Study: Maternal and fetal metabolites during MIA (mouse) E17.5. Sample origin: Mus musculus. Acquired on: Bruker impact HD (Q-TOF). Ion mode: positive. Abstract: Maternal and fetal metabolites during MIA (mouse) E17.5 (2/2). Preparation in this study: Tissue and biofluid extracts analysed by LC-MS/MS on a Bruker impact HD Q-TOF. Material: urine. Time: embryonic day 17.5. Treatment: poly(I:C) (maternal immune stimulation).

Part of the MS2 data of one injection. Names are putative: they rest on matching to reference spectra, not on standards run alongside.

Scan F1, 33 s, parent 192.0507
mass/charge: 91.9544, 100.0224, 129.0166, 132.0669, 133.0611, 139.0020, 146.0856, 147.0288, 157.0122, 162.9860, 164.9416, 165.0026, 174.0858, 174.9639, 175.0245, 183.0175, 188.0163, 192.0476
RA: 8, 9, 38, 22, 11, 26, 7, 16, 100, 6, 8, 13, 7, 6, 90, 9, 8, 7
label: -, -, -, -, -, -, -, C5H7O5+ loss of CH3NO, C6H5O5+ loss of H2O + NH3, -, -, -, -, -, C6H7O6+ loss of NH3, -, -, -
-> The ion is C6H10NO6+. Confidence 1.00.

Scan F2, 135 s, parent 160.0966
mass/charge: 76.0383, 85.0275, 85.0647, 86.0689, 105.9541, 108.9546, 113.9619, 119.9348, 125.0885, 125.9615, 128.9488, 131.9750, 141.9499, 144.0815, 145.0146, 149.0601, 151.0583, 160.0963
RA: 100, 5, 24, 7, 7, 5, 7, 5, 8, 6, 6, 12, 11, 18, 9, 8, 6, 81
label: C2H6NO2+ loss of C5H8O, C4H5O2+ loss of C3H9NO, C5H9O+ loss of C2H5NO2, -, -, -, -, -, -, -, -, -, -, -, -, -, -, C7H14NO3+ precursor
-> C7H14NO3+; most likely C7H13NO3 as [M+H]+. No structure assigned. Confidence 0.91.

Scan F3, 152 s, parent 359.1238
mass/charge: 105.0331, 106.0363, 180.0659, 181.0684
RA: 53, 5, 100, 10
label: C7H5O+, -, C9H10NO3+, -
-> The ion is C18H19N2O6+. Likely class: Benzene and substituted derivatives. Confidence 0.99.

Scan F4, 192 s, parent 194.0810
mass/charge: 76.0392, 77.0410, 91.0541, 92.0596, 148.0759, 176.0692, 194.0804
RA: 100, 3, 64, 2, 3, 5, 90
label: C2H6NO2+, -, C7H7+ benzyl/tropylium, -, -, C10H10NO2+ loss of H2O, C10H12NO3+ precursor
-> Putatively Phenylacetylglycine (C10H11NO3, [M+H]+): O=C(O)CNC(=O)Cc1ccccc1 A positional isomer or stereoisomer could give the same spectrum.

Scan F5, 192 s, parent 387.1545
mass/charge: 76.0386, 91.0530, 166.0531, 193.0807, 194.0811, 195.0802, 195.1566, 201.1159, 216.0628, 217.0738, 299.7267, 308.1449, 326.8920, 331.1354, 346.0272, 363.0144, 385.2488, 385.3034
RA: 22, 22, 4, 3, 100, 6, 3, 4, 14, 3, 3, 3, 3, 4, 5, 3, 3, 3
label: C2H6NO2+, C7H7+, -, -, C10H12NO3+, C14H11O+, -, -, -, -, -, -, -, -, -, -, -, -
-> The ion is C20H23N2O6+. Confidence 0.99.
